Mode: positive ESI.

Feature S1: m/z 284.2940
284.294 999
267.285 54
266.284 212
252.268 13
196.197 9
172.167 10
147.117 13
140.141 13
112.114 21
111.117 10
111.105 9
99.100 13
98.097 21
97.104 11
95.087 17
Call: C18H38NO+; most likely C18H37NO as [M+H]+. No structure assigned. It comes off at 8.5 min.
Peak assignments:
98.097: C6H12N+
111.117: C8H15+
252.268: C17H34N+ (loss of CH4O)
266.284: C18H36N+ (loss of H2O)
284.294: precursor
Chance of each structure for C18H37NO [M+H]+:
N-octadecylidenehydroxylamine, CCCCCCCCCCCCCCCCCC=NO, p=32%
N-octadecan-2-ylidenehydroxylamine, CCCCCCCCCCCCCCCCC(C)=NO, p=13%
something else, p=55%

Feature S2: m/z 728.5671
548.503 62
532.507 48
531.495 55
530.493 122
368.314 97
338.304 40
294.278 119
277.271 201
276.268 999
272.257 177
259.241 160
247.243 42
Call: [M+H]+ of HexCer 35:2;O3, C41H77NO9. It comes off at 8.8 min.
Peak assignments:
247.243: C18H31+
259.241: C19H31+
272.257: C16H34NO2+
276.268: C19H34N+
294.278: C19H36NO+
530.493: C35H64NO2+
532.507: C35H66NO2+
548.503: C35H66NO3+

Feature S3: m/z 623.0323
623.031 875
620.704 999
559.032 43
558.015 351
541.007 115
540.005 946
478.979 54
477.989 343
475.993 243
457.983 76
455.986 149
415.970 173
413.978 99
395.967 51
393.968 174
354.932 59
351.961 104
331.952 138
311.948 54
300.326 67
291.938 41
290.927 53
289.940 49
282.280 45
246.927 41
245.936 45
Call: Unassigned. It comes off at 9.5 min.

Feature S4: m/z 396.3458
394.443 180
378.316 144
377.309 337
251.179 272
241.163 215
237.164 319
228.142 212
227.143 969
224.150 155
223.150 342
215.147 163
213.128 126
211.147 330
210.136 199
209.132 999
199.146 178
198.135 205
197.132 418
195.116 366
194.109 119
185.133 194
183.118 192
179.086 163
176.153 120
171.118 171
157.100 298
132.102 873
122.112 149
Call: Not annotated. It comes off at 7.8 min.

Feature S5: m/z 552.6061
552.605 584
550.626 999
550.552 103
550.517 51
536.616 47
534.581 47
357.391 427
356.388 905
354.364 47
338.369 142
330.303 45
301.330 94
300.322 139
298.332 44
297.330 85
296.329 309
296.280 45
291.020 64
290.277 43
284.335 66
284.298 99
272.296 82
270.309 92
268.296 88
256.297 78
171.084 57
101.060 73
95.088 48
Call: No confident match or formula. It comes off at 10.4 min.

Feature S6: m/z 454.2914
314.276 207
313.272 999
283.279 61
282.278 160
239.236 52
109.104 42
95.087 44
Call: [M+H]+ of LPE 16:0, C21H44NO7P (rule-based lipid annotation). It comes off at 6.0 min.
Peak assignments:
239.236: C16H31O+

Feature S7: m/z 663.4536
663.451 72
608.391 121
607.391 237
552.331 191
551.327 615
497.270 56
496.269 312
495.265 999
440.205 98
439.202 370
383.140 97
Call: C42H63O4P, seen as [M+H]+. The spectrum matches Tris(2,4-di-tert-butylphenyl)phosphate, CC(C)(C)c1ccc(OP(=O)(Oc2ccc(C(C)(C)C)cc2C(C)(C)C)Oc2ccc(C(C)(C)C)cc2C(C)(C)C)c(C(C)(C)C)c1 (MSI level 2). (Organic acids and derivatives > Organic phosphoric acids and derivatives). It comes off at 10.2 min.
Peak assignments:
383.140: C22H24O4P+
439.202: C26H32O4P+
495.265: C30H40O4P+
551.327: C34H48O4P+
607.391: C38H56O4P+ (loss of C4H8)
663.451: precursor

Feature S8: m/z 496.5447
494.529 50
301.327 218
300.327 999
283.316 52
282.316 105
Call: Ion formula C33H70NO+; adduct and structure open. It comes off at 11.5 min.
Peak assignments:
282.316: C19H40N+
300.327: C19H42NO+

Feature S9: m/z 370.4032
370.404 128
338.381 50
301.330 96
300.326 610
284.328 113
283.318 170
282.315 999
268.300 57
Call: Ion formula C24H52NO+; adduct and structure open. Likely class: Organonitrogen compounds. It comes off at 11.4 min.
Peak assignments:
268.300: C18H38N+
282.315: C19H40N+ (loss of C5H12O)
300.326: C19H42NO+ (loss of C5H10)
370.404: precursor

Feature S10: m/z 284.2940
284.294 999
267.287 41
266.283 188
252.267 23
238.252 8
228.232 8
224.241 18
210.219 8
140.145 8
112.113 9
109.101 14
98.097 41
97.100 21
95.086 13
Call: C18H38NO+; most likely C18H37NO as [M+H]+. No structure assigned. It comes off at 8.5 min.
Peak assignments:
95.086: C7H11+
98.097: C6H12N+
109.101: C8H13+
112.113: C7H14N+
228.232: C14H30NO+ (loss of C4H8)
266.283: C18H36N+ (loss of H2O)
284.294: precursor
Chance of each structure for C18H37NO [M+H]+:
N-octadecylidenehydroxylamine, CCCCCCCCCCCCCCCCCC=NO, p=32%
N-octadecan-2-ylidenehydroxylamine, CCCCCCCCCCCCCCCCC(C)=NO, p=13%
something else, p=55%

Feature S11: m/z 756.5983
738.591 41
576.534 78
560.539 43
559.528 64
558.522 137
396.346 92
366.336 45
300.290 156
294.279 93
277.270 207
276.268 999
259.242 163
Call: C43H82NO9+; most likely C43H81NO9 as [M+H]+. No structure assigned. Likely class: Sphingolipids. It comes off at 9.3 min.
Peak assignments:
259.242: C19H31+
276.268: C19H34N+
294.279: C19H36NO+
300.290: C18H38NO2+
366.336: C23H44NO2+
396.346: C24H46NO3+
560.539: C37H70NO2+
576.534: C37H70NO3+
738.591: C43H80NO8+ (loss of H2O)

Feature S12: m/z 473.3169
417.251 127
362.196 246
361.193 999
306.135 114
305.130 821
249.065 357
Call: C29H46O3P+; most likely C29H45O3P as [M+H]+. No structure assigned. Likely class: Benzene and substituted derivatives. It comes off at 8.5 min.
Peak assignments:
305.130: C17H22O3P+
361.193: C21H30O3P+
Chance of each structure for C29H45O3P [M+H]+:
CC(C)(C)c1ccc(OP(C)(=O)Oc2ccc(C(C)(C)C)cc2C(C)(C)C)c(C(C)(C)C)c1, p=25%
bis(2,4-ditert-butylphenyl) methyl phosphite, COP(Oc1ccc(C(C)(C)C)cc1C(C)(C)C)Oc1ccc(C(C)(C)C)cc1C(C)(C)C, p=14%
Cc1cc(C(C)(C)C)c(OP(O)Oc2ccc(C(C)(C)C)cc2C(C)(C)C)c(C(C)(C)C)c1, p=11%
something else, p=50%

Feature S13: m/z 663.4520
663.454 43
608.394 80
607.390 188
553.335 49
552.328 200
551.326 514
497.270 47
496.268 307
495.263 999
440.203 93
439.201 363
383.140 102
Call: C42H63O4P, seen as [M+H]+. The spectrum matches Tris(2,4-di-tert-butylphenyl)phosphate, CC(C)(C)c1ccc(OP(=O)(Oc2ccc(C(C)(C)C)cc2C(C)(C)C)Oc2ccc(C(C)(C)C)cc2C(C)(C)C)c(C(C)(C)C)c1 (MSI level 2). Belongs to Organic acids and derivatives / Organic phosphoric acids and derivatives. It comes off at 10.2 min.
Peak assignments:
383.140: C22H24O4P+
551.326: C34H48O4P+
607.390: C38H56O4P+ (loss of C4H8)
663.454: precursor

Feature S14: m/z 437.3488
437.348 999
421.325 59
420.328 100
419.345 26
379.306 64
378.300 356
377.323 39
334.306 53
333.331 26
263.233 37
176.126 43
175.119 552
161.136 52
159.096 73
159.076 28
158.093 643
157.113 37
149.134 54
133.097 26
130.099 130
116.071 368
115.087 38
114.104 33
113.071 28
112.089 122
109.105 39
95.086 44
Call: C24H45N4O3+; most likely C24H44N4O3 as [M+H]+. No structure assigned. Likely class: Carboxylic acids and derivatives. It comes off at 5.7 min.
Peak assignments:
95.086: C7H11+
113.071: C5H9N2O+
115.087: C5H11N2O+
116.071: C5H10NO2+
133.097: C5H13N2O2+
158.093: C6H12N3O2+
159.076: C6H11N2O3+
175.119: C6H15N4O2+
263.233: C13H31N2O3+
334.306: C17H40N3O3+
378.300: C23H40NO3+ (loss of CH5N3)
437.348: precursor

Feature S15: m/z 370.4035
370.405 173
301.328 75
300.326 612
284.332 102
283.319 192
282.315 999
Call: Ion formula C24H52NO+; adduct and structure open. Likely class: Organonitrogen compounds. It comes off at 11.3 min.
Peak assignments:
282.315: C19H40N+ (loss of C5H12O)
284.332: C19H42N+ (loss of C5H10O)
300.326: C19H42NO+ (loss of C5H10)
370.405: precursor

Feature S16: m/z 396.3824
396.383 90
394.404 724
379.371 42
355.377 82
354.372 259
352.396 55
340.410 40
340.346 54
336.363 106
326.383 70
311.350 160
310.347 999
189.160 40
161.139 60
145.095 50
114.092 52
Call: Ion formula C25H50NO2+; adduct and structure open. It comes off at 9.7 min.
Peak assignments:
114.092: C6H12NO+
310.347: C21H44N+ (loss of C4H6O2)
336.363: C23H46N+ (loss of C2H4O2)
354.372: C23H48NO+ (loss of C2H2O)
396.383: precursor

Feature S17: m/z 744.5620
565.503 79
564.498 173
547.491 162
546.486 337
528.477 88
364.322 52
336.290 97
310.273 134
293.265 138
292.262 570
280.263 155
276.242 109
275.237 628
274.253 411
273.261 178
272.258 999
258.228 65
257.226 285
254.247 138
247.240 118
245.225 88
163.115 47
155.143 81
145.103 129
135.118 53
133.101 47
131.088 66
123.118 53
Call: [M+H]+ of HexCer 35:2;O4, C41H77NO10. It comes off at 7.9 min.
Peak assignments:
133.101: C10H13+
155.143: C10H19O+
254.247: C16H32NO+
257.226: C19H29+
272.258: C16H34NO2+
274.253: C19H32N+
275.237: C19H31O+
280.263: C18H34NO+
292.262: C19H34NO+
310.273: C19H36NO2+
336.290: C21H38NO2+
364.322: C23H42NO2+
564.498: C35H66NO4+

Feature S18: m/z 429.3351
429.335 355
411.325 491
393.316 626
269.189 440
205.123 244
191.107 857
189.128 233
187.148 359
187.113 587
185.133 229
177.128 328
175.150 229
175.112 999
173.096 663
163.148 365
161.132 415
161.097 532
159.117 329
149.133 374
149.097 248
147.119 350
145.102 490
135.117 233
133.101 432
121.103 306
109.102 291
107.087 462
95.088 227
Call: C28H45O3+; most likely C28H44O3 as [M+H]+. No structure assigned. Likely class: Steroids and steroid derivatives. It comes off at 8.1 min.
Peak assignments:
107.087: C8H11+
109.102: C8H13+
133.101: C10H13+
135.117: C10H15+
145.102: C11H13+
149.097: C10H13O+
149.133: C11H17+
159.117: C12H15+
161.097: C11H13O+
161.132: C12H17+
163.148: C12H19+
173.096: C12H13O+
175.112: C12H15O+
177.128: C12H17O+
185.133: C14H17+
187.113: C13H15O+
187.148: C14H19+
189.128: C13H17O+
191.107: C12H15O2+
205.123: C13H17O2+
269.189: C19H25O+
393.316: C28H41O+ (loss of 2 H2O)
411.325: C28H43O2+ (loss of H2O)
429.335: precursor
Chance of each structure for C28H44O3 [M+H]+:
Ergosterol peroxide, CC(C)C(C)C=CC(C)C1CCC2C1(C)CCC1C23C=CC2(CC(O)CCC12C)OO3, p=31%
CC(C)CC=CC(C)C1CCC2C1(C)CCC1C23C=CC2(CC(C)(O)CCC12C)OO3, p=9%
CC(C)C(C)C=CC(C)C1CCC2(C)C1CCC1C3(C)CCC(O)CC34C=CC12OO4, p=4%
something else, p=56%

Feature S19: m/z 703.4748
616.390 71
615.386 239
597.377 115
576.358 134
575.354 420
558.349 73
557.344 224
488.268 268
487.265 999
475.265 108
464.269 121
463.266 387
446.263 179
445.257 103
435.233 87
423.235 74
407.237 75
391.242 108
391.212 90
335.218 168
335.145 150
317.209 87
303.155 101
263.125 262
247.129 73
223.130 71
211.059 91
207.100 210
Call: No confident match or formula. It comes off at 8.0 min.

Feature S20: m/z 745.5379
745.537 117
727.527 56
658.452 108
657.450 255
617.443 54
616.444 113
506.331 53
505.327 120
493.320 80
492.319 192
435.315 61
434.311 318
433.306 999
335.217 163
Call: Formula C42H65FN10O ([M+H]+), rings plus double bonds: 15. No structure assigned. It comes off at 10.2 min.
Peak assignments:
335.217: C24H28F+
433.306: C26H37N6+
492.319: C26H38N9O+
505.327: C27H39N9O+•
616.444: C35H54N9O+
657.450: C37H54FN10+ (loss of C5H12O)
727.527: C42H64FN10+ (loss of H2O)
745.537: precursor

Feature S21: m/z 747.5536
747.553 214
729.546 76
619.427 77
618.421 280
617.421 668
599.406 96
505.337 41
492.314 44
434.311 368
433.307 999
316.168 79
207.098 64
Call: Best formula C42H67FN10O as [M+H]+; not identified further. It comes off at 10.6 min.
Peak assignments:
316.168: C15H19FN7+
492.314: C29H39FN5O+
505.337: C31H42FN4O+
617.421: C34H50FN10+
618.421: C35H51FN8O+•
729.546: C42H66FN10+ (loss of H2O)
747.553: precursor

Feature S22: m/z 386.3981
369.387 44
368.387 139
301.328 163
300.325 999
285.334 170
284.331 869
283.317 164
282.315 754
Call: C24H52NO2+; most likely C24H51NO2 as [M+H]+. No structure assigned. It comes off at 9.4 min.
Peak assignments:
282.315: C19H40N+
284.331: C19H42N+
300.325: C19H42NO+ (loss of C5H10O)
368.387: C24H50NO+ (loss of H2O)

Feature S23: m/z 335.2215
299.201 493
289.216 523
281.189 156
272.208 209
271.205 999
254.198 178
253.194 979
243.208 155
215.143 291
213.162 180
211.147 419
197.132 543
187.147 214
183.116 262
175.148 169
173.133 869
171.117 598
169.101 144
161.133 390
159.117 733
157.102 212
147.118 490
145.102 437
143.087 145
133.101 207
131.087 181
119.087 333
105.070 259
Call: C20H31O4+; most likely C20H30O4 as [M+H]+. No structure assigned. It comes off at 4.5 min.
Peak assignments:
105.070: C8H9+
119.087: C9H11+
133.101: C10H13+
145.102: C11H13+
147.118: C11H15+
159.117: C12H15+
161.133: C12H17+
169.101: C13H13+
171.117: C13H15+
173.133: C13H17+
175.148: C13H19+
215.143: C15H19O+
253.194: C19H25+ (loss of CH6O4)
271.205: C19H27O+ (loss of CH2O2 + H2O)
281.189: C20H25O+ (loss of 3 H2O)
289.216: C19H29O2+ (loss of CH2O2)
299.201: C20H27O2+ (loss of 2 H2O)

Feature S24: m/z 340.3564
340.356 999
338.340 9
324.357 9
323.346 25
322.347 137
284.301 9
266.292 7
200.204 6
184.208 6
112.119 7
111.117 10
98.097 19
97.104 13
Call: C22H46NO+; most likely C22H45NO as [M+H]+. No structure assigned. It comes off at 9.5 min.
Peak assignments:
98.097: C6H12N+
111.117: C8H15+
322.347: C22H44N+ (loss of H2O)
340.356: precursor
Chance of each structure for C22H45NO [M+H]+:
2-[[(Z)-icos-11-enyl]amino]ethanol, CCCCCCCCC=CCCCCCCCCCCNCCO, p=28%
3-(nonadec-1-enylamino)propan-1-ol, CCCCCCCCCCCCCCCCCC=CNCCCO, p=6%
CCCCCCCCCCCCCCCCC1CCC(O)C(C)N1 (in silico), p=3%
something else, p=63%

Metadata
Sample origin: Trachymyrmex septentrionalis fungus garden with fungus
Acquired on: maXis
Extract: dichloromethane-methanol 2:1
Method: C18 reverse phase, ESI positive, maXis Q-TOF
Strain: JKS1884
Material: fungus garden
Study: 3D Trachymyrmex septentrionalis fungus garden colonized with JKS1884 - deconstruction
